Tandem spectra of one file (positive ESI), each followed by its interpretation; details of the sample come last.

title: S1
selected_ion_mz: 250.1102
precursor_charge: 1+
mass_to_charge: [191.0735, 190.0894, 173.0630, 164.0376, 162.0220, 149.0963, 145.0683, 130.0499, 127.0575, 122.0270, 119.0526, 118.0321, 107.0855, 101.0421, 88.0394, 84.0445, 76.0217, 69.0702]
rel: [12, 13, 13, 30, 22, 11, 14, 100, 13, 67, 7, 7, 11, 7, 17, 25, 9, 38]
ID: Peaks explained: 130.0499 C5H8NO3+, 122.0270 C3H8NO2S+, 69.0702 C5H9+. Ion C10H20NO4S+, likely [M+H]+ of C10H19NO4S; structure open. Retention 2.1 min.

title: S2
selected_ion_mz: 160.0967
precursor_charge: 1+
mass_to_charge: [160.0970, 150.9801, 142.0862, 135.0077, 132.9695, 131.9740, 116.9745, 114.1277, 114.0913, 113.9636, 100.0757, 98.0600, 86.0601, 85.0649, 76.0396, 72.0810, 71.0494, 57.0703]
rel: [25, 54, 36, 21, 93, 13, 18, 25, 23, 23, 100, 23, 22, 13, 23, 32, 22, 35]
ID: Fragments: 142.0862 C7H12NO2+, 100.0757 C5H10NO+, 72.0810 C4H10N+, 57.0703 C4H9+. Ion C7H14NO3+, likely [M+H]+ of C7H13NO3; structure open. Retention 2.0 min.
Candidates for C7H13NO3 [M+H]+, with the chance of each: 0.04 Gly-C5:0, CCCCC(=O)NCC(=O)O; 0.04 Isovalerylglycine, CC(C)CC(=O)NCC(=O)O; 0.03 2-methylbutyrylglycine, CCC(C)C(=O)NCC(=O)O; 0.89 not listed

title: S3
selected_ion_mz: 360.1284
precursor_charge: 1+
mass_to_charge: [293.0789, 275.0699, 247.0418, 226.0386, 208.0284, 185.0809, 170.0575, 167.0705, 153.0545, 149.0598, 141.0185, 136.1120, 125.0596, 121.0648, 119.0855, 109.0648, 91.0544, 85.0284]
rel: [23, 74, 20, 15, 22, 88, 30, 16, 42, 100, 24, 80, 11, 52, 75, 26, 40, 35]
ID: Peaks explained: 185.0809 C9H13O4+, 149.0598 C9H9O2+. Composition C15H22NO9+; not identified further. Retention 1.9 min.

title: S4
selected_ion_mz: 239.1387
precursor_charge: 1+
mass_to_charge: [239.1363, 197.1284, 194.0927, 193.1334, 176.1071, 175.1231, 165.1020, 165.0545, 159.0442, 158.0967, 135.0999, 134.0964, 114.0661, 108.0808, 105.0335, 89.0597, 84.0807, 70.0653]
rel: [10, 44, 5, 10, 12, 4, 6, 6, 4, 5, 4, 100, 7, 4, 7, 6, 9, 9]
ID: Peaks explained: 197.1284 C10H17N2O2+, 176.1071 C11H14NO+, 134.0964 C9H12N+. Ion C12H19N2O3+, likely [M+H]+ of C12H18N2O3; structure open. Class: Carboxylic acids and derivatives. Retention 2.2 min.
Candidates for C12H18N2O3 [M+H]+, with the chance of each: 0.13 CC(=O)NC(CCCCn1cccc1)C(=O)O (in silico); 0.06 CC(=O)c1cccn1CCCCC(N)C(=O)O (in silico); 0.81 not listed

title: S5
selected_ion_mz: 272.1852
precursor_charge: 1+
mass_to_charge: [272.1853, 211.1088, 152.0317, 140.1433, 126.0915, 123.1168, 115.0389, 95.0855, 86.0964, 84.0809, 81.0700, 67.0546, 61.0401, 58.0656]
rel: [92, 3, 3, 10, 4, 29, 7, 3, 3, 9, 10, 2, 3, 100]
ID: Assigned ions: 123.1168 C9H15+, 81.0700 C6H9+, 58.0656 C3H8N+. Ion C14H26NO4+, likely [M+H]+ of C14H25NO4; structure open. Class: Fatty Acyls. Retention 2.2 min.
Candidates for C14H25NO4 [M+H]+, with the chance of each: 0.25 COC(=O)CCC(=O)OC1CC(C)(C)NC(C)(C)C1; 0.23 CC1(C)CC(OC(=O)CCCC(=O)O)CC(C)(C)N1; 0.04 CC(CC(=O)OC1CC(C)(C)NC(C)(C)C1)C(=O)O; 0.48 not listed

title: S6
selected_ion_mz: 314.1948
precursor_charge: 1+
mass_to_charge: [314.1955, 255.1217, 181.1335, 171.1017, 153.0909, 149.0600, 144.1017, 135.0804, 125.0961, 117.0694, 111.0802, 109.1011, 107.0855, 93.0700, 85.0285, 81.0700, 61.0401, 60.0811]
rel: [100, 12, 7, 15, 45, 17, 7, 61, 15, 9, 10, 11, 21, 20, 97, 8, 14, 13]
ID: Fragment formulas: 153.0909 C9H13O2+, 149.0600 C9H9O2+, 135.0804 C9H11O+, 107.0855 C8H11+, 93.0700 C7H9+, 85.0285 C4H5O2+. Fragments are those of a acylcarnitine. Mass fits CAR 9:2;O, C16H27NO5, as [M+H]+. Only the carbons, unsaturation and extra oxygens of the chain are known. Retention 2.2 min.

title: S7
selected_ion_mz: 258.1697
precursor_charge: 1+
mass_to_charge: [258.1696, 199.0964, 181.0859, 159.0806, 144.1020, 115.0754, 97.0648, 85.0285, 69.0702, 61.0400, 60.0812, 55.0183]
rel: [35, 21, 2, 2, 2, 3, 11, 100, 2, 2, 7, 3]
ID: Peaks explained: 199.0964 C10H15O4+, 97.0648 C6H9O+, 85.0285 C4H5O2+, 60.0812 C3H10N+. Level 3: CAR 6:1 | C13H23NO4 | [M+H]+. Double-bond position and branching are not determined. Retention 2.0 min.

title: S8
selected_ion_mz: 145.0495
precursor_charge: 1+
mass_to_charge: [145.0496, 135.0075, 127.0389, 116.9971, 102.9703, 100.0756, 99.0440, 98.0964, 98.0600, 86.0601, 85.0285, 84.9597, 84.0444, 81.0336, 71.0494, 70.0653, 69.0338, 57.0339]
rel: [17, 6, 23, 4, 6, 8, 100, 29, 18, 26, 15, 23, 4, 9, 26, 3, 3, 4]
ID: Main product ions: 127.0389 C6H7O3+, 99.0440 C5H7O2+, 85.0285 C4H5O2+, 81.0336 C5H5O+, 71.0494 C4H7O+, 57.0339 C3H5O+. Composition C6H9O4+; not identified further. Retention 2.0 min.

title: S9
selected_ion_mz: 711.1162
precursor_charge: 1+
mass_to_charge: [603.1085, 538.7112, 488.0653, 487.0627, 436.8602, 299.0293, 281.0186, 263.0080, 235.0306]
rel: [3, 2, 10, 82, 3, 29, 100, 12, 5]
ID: Unknown. Retention 1.9 min.

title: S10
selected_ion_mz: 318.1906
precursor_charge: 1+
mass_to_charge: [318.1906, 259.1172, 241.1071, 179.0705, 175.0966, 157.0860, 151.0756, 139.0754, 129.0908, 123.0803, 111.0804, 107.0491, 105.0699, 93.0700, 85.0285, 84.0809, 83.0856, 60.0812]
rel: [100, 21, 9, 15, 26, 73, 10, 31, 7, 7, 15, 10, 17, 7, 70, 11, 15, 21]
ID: Peaks explained: 157.0860 C8H13O3+, 139.0754 C8H11O2+, 85.0285 C4H5O2+. Lipid: CAR 8:1;O2 (C15H27NO6, [M+H]+). Retention 2.2 min.

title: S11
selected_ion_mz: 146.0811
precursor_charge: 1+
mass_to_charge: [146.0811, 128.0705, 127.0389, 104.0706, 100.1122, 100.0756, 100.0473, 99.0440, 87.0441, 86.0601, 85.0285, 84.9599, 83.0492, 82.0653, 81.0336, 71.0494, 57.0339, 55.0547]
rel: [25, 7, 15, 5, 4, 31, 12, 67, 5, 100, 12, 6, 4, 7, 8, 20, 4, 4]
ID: Fragment formulas: 100.0756 C5H10NO+, 99.0440 C5H7O2+, 86.0601 C4H8NO+. Composition C6H12NO3+; not identified further. Retention 1.9 min.

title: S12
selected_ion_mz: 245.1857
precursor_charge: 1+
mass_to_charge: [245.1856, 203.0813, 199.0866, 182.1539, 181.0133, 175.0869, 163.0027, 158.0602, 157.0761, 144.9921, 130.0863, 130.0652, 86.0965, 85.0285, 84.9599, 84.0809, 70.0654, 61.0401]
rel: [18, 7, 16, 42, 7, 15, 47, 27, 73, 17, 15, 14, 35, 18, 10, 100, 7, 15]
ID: Fragment formulas: 182.1539 C11H20NO+, 84.0809 C5H10N+. Ion C12H25N2O3+, likely [M+H]+ of C12H24N2O3; structure open. Class: Carboxylic acids and derivatives. Retention 2.0 min.

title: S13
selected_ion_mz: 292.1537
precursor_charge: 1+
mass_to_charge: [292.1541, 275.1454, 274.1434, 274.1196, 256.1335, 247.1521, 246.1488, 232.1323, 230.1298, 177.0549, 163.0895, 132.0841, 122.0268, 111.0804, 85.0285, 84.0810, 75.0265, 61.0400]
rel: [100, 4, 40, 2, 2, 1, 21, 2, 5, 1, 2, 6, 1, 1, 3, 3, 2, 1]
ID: Assigned ions: 274.1434 C16H20NO3+, 246.1488 C15H20NO2+, 85.0285 C4H5O2+. Ion C16H22NO4+, likely [M+H]+ of C16H21NO4; structure open. Retention 2.1 min.
Candidates for C16H21NO4 [M+H]+, with the chance of each: 0.21 O=C1CC2CC3C(=O)C4(O)N5CCCC13C4(C2)C(O)CC5; 0.04 O=C1C=C2C(O)(CCCN3CCC4=CCC(O)CC423)CO1; 0.75 not listed

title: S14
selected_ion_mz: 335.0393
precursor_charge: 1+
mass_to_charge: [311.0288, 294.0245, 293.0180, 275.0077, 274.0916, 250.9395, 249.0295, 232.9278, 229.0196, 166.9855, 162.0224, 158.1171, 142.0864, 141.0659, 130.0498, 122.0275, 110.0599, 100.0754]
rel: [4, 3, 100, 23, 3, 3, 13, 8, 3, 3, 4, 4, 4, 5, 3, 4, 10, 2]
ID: No confident match or formula. Retention 1.9 min.

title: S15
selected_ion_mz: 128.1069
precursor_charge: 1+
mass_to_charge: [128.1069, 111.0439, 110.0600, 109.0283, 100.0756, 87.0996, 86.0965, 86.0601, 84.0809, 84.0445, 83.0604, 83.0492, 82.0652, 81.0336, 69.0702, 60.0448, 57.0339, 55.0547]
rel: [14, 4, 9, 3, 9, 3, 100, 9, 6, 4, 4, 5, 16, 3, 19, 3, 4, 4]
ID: Fragment formulas: 100.0756 C5H10NO+, 86.0965 C5H12N+, 86.0601 C4H8NO+, 84.0809 C5H10N+, 82.0652 C5H8N+, 69.0702 C5H9+. Composition C7H14NO+; not identified further. Retention 2.1 min.
Candidates, with the chance of each: 0.24 3-Amino-5-methylhexanoic acid, CC(C)CC(N)CC(=O)O as [M+H-H2O]+; 0.05 4-butylazetidin-2-one, CCCCC1CC(=O)N1 as [M+H]+; 0.04 3-Amino-4-methylhexanoic acid, CCC(C)C(N)CC(=O)O as [M+H-H2O]+; 0.03 4-(2-methylpropyl)azetidin-2-one, CC(C)CC1CC(=O)N1 as [M+H]+; 0.64 not listed

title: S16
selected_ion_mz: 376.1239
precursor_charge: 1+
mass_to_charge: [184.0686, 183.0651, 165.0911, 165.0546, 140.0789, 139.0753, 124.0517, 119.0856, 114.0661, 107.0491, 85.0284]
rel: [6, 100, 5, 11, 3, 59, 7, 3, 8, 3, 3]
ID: Ion C15H22NO10+, likely [M+NH4]+ of C15H18O10; structure open. Retention 2.2 min.

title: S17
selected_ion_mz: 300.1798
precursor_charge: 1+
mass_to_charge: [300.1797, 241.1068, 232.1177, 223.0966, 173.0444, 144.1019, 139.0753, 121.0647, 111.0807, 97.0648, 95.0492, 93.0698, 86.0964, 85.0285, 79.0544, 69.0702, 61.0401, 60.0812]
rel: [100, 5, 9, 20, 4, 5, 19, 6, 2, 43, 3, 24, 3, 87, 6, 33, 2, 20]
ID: Main product ions: 97.0648 C6H9O+, 85.0285 C4H5O2+. acylcarnitine; CAR 8:2;O; C15H25NO5; [M+H]+. Retention 2.0 min.

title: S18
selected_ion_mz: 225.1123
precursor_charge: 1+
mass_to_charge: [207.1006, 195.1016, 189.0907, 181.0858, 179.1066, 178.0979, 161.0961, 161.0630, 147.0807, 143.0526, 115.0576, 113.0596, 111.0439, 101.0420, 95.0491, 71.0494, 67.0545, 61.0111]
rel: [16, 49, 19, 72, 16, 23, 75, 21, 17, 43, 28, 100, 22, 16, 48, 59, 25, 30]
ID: Assigned ions: 181.0858 C10H13O3+, 161.0961 C11H13O+, 113.0596 C6H9O2+. Composition C12H17O4+; not identified further. Retention 2.2 min.

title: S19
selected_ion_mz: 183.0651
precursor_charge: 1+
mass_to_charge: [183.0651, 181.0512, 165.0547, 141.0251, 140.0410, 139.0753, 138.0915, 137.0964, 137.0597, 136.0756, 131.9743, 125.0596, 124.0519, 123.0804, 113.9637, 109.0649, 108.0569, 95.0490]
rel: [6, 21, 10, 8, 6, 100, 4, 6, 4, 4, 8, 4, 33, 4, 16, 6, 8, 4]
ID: Main product ions: 165.0547 C9H9O3+, 139.0753 C8H11O2+, 137.0597 C8H9O2+, 109.0649 C7H9O+, 95.0490 C6H7O+. Composition C9H11O4+; not identified further. Possibly formed in the source. Retention 2.2 min.

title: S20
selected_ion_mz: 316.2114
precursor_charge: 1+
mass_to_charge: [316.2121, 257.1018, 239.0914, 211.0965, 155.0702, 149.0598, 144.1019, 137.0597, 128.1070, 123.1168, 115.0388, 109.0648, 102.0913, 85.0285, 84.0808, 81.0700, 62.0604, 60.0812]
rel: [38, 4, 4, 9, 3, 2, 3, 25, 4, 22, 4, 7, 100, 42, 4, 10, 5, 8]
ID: Peaks explained: 102.0913 C5H12NO+, 85.0285 C4H5O2+. [M+H]+ of CAR 9:1;O, C16H29NO5 (rule-based lipid annotation). The places of the oxygens and of any double bond are not determined. Retention 2.0 min.

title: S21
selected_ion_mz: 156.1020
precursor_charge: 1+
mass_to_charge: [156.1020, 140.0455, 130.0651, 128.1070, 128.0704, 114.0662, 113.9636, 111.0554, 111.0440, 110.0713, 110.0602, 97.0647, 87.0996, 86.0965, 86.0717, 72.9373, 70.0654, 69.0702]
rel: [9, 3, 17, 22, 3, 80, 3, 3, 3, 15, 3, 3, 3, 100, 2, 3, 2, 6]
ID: Composition C8H14NO2+; not identified further. Retention 2.1 min.
Candidates, with the chance of each: 0.12 N-Acetyl-allo-isoleucine, CCC(C)C(NC(C)=O)C(=O)O as [M+H-H2O]+; 0.07 4-butyl-2-methyl-4H-1,3-oxazol-5-one, CCCCC1N=C(C)OC1=O as [M+H]+; 0.06 N-acetyl-l-leucine, CC(=O)NC(CC(C)C)C(=O)O as [M+H-H2O]+; 0.05 4-[(2S)-butan-2-yl]-2-methyl-4H-1,3-oxazol-5-one, CCC(C)C1N=C(C)OC1=O as [M+H]+; 0.04 2-methyl-4-(2-methylpropyl)-4H-1,3-oxazol-5-one, CC1=NC(CC(C)C)C(=O)O1 as [M+H]+; 0.66 not listed

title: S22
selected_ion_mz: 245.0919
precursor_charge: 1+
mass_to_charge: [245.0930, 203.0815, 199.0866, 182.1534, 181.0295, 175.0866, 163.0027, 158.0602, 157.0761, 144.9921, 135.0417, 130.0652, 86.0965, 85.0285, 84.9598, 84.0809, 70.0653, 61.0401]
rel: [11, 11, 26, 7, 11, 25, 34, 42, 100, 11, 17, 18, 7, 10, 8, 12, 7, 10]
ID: Main product ions: 199.0866 C12H11N2O+, 175.0866 C10H11N2O+, 158.0602 C10H8NO+, 157.0761 C10H9N2+. Composition C13H13N2O3+; not identified further. Retention 2.1 min.

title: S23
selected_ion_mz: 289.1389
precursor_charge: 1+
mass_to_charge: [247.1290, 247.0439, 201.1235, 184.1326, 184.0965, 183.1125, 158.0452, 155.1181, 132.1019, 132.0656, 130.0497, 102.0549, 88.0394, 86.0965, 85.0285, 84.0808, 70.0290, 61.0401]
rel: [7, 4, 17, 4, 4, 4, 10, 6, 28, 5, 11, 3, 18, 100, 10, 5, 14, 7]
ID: Peaks explained: 132.1019 C6H14NO2+, 88.0394 C3H6NO2+, 86.0965 C5H12N+. Ion C12H21N2O6+, likely [M+H]+ of C12H20N2O6; structure open. Retention 1.8 min.

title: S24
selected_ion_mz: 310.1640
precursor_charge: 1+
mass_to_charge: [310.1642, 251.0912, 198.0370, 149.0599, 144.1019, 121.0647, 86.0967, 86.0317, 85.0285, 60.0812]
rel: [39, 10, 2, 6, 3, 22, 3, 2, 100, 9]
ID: Peaks explained: 121.0647 C8H9O+, 85.0285 C4H5O2+. Composition C16H24NO5+; not identified further. Retention 2.1 min.

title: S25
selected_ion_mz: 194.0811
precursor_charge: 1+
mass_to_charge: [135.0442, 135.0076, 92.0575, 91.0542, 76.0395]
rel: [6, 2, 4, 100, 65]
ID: Fragment formulas: 135.0442 C8H7O2+, 91.0542 C7H7+, 76.0395 C2H6NO2+. Ion C10H12NO3+, likely [M+H]+ of C10H11NO3; structure open. Retention 1.8 min.
Candidates for C10H11NO3 [M+H]+, with the chance of each: 0.49 Phenylacetylglycine, O=C(O)CNC(=O)Cc1ccccc1; 0.51 not listed

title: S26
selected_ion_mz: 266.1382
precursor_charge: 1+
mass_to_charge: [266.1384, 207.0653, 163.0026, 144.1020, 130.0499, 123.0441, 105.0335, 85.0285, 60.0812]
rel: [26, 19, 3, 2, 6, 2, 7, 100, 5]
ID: Losses: C3H9N (trimethylamine) to 207.0653, C7H6O2 (benzoic acid) to 144.1020. Marker ions: 105.0335 benzoyl, 85.0285 acylcarnitine marker, 60.0812 protonated trimethylamine. Putatively Benzoyl-carnitine (C14H20NO4, [M]+): C[N+](C)(C)CC(CC(=O)O)OC(=O)c1ccccc1 No standard was run, so an isomer is possible. Compound class: Benzene and substituted derivatives. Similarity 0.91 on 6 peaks. Retention 1.9 min.

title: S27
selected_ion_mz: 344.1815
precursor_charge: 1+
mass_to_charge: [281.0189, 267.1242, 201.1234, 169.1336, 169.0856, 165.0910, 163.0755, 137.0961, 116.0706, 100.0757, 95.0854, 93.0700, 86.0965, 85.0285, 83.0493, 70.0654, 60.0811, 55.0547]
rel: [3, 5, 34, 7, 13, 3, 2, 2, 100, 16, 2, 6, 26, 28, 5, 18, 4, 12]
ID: Peaks explained: 201.1234 C9H17N2O3+, 116.0706 C5H10NO2+, 86.0965 C5H12N+, 85.0285 C4H5O2+. Ion C15H26N3O6+, likely [M+H]+ of C15H25N3O6; structure open. Class: Carboxylic acids and derivatives. Retention 1.9 min.

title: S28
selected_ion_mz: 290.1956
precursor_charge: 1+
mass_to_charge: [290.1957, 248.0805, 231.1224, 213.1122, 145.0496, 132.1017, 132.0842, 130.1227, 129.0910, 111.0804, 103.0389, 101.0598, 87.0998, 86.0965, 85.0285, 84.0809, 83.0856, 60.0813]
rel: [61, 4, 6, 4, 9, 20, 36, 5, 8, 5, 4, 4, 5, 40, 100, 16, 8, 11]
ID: Main product ions: 145.0496 C6H9O4+, 132.1017 C6H14NO2+, 86.0965 C5H12N+, 85.0285 C4H5O2+, 84.0809 C5H10N+, 60.0813 C3H10N+. Level 3: CAR 7:0;O | C14H27NO5 | [M+H]+. Retention 2.1 min.

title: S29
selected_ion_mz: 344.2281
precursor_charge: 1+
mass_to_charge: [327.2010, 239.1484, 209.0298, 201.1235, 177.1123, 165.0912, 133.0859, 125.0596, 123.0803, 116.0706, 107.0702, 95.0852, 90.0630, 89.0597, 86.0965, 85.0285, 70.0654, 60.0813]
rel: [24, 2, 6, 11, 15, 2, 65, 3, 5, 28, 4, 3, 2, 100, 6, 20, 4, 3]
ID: Fragment formulas: 133.0859 C6H13O3+, 89.0597 C4H9O2+. Composition C14H34NO8+; not identified further. Class: Organooxygen compounds. Retention 2.2 min.

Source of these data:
Organism or sample type: Homo sapiens
Acquired on: Q Exactive
Clinical group: no diabetes, overweight
Material: urine
Method: C18 RP-UHPLC, positive mode, Q Exactive
Data set: IIN - Seed Urine Data
